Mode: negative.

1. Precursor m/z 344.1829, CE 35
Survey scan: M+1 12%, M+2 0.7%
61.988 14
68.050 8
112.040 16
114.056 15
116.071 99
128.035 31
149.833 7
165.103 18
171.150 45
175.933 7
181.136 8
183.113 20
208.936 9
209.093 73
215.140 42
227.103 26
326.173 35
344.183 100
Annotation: Fragment formulas: 209.093 C10H13N2O3-, 171.150 C9H19N2O-, 116.071 C5H10NO2-. The ion is C15H26N3O6-. It comes off at 368 s.

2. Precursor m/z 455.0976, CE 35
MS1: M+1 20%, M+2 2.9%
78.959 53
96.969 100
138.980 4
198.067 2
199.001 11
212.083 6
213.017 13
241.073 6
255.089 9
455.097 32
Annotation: Peaks explained: 213.017 C5H10O7P-, 199.001 C4H8O7P-, 96.969 H2O4P-, 78.959 O3P-. flavin mononucleotide, C17H21N4O9P, [M-H]-, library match (level 2). SMILES Cc1cc2nc3c(=O)[nH]c(=O)nc-3n(CC(O)C(O)C(O)COP(=O)(O)O)c2cc1C. Belongs to Nucleosides, nucleotides, and analogues > Flavin nucleotides. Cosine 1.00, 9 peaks. It comes off at 397 s.

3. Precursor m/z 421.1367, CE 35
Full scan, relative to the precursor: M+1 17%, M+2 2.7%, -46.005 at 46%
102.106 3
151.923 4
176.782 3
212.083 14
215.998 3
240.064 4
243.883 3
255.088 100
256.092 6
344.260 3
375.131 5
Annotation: Main product ions: 375.131 C17H19N4O6-, 255.088 C13H11N4O2-, 212.083 C12H10N3O-. The ion is C18H21N4O8-. Class: Pteridines and derivatives. It comes off at 431 s.

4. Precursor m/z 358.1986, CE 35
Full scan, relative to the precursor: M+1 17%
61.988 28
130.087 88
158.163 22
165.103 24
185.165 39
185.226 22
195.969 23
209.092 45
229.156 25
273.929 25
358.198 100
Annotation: Peaks explained: 229.156 C11H21N2O3-, 209.092 C10H13N2O3-, 185.165 C10H21N2O-, 130.087 C6H12NO2-. Ion formula probably C16H28N3O6-. It comes off at 436 s.

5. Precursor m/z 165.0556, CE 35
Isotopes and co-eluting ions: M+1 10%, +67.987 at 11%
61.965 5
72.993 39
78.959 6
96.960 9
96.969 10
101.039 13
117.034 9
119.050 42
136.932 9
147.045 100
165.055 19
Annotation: Fragments: 147.045 C9H7O2-, 119.050 C8H7O-, 72.993 C2HO3-. Neutral formula C9H10O3 ([M-H]-); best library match 3-phenyllactic acid, SMILES O=C(O)C(O)Cc1ccccc1. Compound class: Phenylpropanoids and polyketides / Phenylpropanoic acids. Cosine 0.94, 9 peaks. It comes off at 453 s.

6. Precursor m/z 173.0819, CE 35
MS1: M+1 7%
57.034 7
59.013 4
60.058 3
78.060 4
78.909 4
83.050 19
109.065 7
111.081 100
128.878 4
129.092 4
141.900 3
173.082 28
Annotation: The precursor loses CO2 (carbon dioxide) to 129.092. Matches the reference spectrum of Suberic acid. Formula C8H14O4, ion [M-H]-, structure O=C(O)CCCCCCC(=O)O. Shorthand FA 8:1;O2. (Fatty Acyls). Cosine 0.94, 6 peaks. It comes off at 467 s.

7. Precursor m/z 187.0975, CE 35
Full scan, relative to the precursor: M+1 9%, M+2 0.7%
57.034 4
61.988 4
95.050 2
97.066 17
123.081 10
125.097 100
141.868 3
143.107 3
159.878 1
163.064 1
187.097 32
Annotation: Likely formula C9H16O4 ([M-H]-, ion C9H15O4-). It comes off at 502 s.
Ranked candidates for C9H16O4 [M-H]-: Azelaic acid, O=C(O)CCCCCCCC(=O)O 29%; something else 71%

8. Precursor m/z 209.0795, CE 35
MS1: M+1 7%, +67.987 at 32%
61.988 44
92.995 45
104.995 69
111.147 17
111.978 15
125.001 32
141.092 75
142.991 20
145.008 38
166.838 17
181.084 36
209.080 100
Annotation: The ion is C9H14NaO4-. This ion alone may not settle the call. It comes off at 503 s.

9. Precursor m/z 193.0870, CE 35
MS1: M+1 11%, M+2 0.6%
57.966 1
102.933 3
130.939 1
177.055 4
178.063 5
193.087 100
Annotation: Likely formula C11H14O3 ([M-H]-, ion C11H13O3-). It comes off at 555 s.

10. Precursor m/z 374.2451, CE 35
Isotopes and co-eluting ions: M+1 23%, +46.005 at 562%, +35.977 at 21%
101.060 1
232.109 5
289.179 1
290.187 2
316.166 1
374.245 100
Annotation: Peaks explained: 316.166 C17H22N3O3-, 290.187 C16H24N3O2-, 232.109 C12H14N3O2-, 101.060 C5H9O2-. The ion is C21H32N3O3-. Class: Benzene and substituted derivatives. It comes off at 567 s.

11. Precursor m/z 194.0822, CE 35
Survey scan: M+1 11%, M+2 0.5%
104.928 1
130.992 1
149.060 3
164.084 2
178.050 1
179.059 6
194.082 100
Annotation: Fragment formulas: 178.050 C9H8NO3-, 149.060 C9H9O2-. Likely formula C10H13NO3 ([M-H]-, ion C10H12NO3-). It comes off at 582 s.
Ranked candidates for C10H13NO3 [M-H]-: 2-tert-butyl-4-nitrophenol, CC(C)(C)c1cc([N+](=O)[O-])ccc1O 15%; something else 85%

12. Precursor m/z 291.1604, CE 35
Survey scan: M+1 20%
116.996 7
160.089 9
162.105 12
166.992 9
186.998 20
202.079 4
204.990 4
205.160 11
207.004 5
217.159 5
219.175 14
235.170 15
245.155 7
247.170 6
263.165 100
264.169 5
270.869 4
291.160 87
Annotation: The ion is C17H23O4-. It comes off at 587 s.

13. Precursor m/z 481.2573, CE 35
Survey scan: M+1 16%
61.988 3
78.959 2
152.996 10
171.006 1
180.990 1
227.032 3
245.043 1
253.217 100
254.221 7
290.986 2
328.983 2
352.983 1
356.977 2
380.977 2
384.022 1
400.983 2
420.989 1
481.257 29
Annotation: Main product ions: 253.217 C16H29O2-, 152.996 C3H6O5P-. Lipid: LPG 16:1 (C22H43O9P, [M-H]-). Double-bond position and branching are not determined. It comes off at 588 s.

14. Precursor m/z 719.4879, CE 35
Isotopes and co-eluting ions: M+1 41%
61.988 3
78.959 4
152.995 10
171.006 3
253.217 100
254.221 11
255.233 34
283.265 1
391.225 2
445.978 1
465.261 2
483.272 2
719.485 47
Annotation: Fragments: 255.233 C16H31O2-, 253.217 C16H29O2-, 152.995 C3H6O5P-. [M-H]- of PG 16:0_16:1, C38H73O10P (rule-based lipid annotation). It comes off at 589 s.

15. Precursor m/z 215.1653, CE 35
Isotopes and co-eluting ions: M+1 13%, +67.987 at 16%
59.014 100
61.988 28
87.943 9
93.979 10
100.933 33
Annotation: The ion is C12H23O3-. It comes off at 601 s.

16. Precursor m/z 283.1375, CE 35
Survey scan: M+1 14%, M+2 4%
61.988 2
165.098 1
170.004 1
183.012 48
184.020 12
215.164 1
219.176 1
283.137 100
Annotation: Likely formula C15H24O3S ([M-H]-, ion C15H23O3S-). It comes off at 607 s.

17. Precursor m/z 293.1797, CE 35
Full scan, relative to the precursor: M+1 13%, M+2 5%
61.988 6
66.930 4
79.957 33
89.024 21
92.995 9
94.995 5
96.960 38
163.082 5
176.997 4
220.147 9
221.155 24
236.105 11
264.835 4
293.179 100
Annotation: Fragments: 221.155 C14H21O2-, 96.960 HO4S-, 89.024 C3H5O3-. The ion is C14H29O4S-. It comes off at 610 s.

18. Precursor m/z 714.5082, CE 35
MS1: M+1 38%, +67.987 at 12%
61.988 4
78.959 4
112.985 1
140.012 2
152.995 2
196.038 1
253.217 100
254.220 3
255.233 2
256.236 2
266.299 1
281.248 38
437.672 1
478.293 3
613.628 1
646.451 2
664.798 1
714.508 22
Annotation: Fragment formulas: 281.248 C18H33O2-, 253.217 C16H29O2-. Level 3: PE 16:1_18:1 | C39H74NO8P | [M-H]-. It comes off at 613 s.

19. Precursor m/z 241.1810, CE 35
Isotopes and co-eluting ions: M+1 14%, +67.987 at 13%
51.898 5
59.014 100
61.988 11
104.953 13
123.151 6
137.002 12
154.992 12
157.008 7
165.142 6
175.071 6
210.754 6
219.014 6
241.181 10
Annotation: The ion is C14H25O3-. It comes off at 614 s.

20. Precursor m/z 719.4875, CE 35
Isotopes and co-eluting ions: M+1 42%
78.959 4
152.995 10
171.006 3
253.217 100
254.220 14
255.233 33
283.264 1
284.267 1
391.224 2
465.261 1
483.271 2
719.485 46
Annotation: Main product ions: 255.233 C16H31O2-, 253.217 C16H29O2-. Head-group and chain ions give phosphatidylglycerol (or its isomer BMP): PG 16:0_16:1, C38H73O10P, [M-H]-. It comes off at 617 s.

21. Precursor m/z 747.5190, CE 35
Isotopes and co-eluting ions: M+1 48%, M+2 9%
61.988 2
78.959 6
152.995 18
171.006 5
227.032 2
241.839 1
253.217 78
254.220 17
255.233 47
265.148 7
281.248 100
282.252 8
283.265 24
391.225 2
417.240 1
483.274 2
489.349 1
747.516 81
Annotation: Main product ions: 281.248 C18H33O2-, 253.217 C16H29O2-. Fragments are those of a phosphatidylglycerol (or its isomer BMP). Mass fits PG 34:1, C40H77O10P, as [M-H]-. It comes off at 617 s.

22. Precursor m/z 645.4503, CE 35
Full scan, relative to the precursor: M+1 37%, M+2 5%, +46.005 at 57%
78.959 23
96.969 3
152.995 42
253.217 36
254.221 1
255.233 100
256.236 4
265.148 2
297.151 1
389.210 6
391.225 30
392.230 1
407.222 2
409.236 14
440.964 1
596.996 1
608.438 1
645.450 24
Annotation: Main product ions: 409.236 C19H38O7P-, 391.225 C19H36O6P-, 255.233 C16H31O2-, 253.217 C16H29O2-, 152.995 C3H6O5P-, 78.959 O3P-. Level 3: PA 16:0_16:1 | C35H67O8P | [M-H]-. It comes off at 619 s.

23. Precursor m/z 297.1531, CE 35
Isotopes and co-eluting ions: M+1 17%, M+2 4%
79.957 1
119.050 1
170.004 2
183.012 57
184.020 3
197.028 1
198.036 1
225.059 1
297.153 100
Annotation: The ion is C16H25O3S-. It comes off at 622 s.

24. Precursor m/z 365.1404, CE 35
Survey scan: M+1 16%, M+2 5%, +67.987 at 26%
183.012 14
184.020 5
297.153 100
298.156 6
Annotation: Likely formula C16H26O3S ([M-H+HCOONa]-, ion C17H26NaO5S-). Class: Benzene and substituted derivatives. This ion alone may not settle the call. It comes off at 626 s.

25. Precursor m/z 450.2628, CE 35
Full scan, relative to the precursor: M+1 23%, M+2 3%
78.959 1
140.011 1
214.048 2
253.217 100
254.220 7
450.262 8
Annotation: Level 3: LPE 16:1 | C21H42NO7P | [M-H]-. It comes off at 632 s.

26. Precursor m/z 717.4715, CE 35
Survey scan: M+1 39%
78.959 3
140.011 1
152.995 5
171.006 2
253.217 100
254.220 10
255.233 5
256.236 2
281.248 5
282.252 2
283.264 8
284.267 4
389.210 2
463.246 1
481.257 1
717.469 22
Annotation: Fragment formulas: 283.264 C18H35O2-, 281.248 C18H33O2-, 253.217 C16H29O2-, 152.995 C3H6O5P-. Fragments are those of a phosphatidylglycerol (or its isomer BMP). Mass fits PG 16:1_16:1, C38H71O10P, as [M-H]-. It comes off at 633 s.

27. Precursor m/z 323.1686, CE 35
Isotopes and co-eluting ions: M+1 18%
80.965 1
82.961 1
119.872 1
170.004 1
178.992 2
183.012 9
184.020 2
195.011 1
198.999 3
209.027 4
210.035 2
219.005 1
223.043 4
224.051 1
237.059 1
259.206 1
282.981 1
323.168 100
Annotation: Fragments: 223.043 C11H11O3S-, 209.027 C10H9O3S-, 183.012 C8H7O3S-. Likely formula C18H28O3S ([M-H]-, ion C18H27O3S-). Class: Tetralins. It comes off at 641 s.
Ranked candidates for C18H28O3S [M-H]-: CCCCCCCC1CCC(C)c2ccc(S(=O)(=O)O)cc21 17%; CCCCCCCCC1CCCc2ccc(S(=O)(=O)O)cc21 (in silico) 3%; something else 80%

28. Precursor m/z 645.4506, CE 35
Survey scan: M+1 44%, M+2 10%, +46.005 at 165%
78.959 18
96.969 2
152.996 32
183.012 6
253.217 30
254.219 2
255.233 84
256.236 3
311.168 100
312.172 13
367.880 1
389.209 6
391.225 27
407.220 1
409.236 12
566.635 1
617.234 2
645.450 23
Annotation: Lipid: PA 16:0_16:1 (C35H67O8P, [M-H]-). Double-bond positions are not determined. It comes off at 641 s.

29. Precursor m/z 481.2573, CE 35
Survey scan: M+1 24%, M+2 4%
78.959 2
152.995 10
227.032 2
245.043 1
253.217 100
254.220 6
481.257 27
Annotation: Peaks explained: 253.217 C16H29O2-, 152.995 C3H6O5P-. Fragments are those of a lysophosphatidylglycerol. Mass fits LPG 16:1, C22H43O9P, as [M-H]-. It comes off at 642 s.

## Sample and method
Organism: Vibrio cholerae
MS platform: Thermo Fusion Orbitrap
Study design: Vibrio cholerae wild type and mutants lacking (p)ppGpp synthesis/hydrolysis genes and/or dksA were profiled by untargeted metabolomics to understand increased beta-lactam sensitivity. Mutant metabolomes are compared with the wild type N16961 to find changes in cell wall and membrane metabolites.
Method: rp neg
Strain: N16961 background
Material: bacterial cells
Sample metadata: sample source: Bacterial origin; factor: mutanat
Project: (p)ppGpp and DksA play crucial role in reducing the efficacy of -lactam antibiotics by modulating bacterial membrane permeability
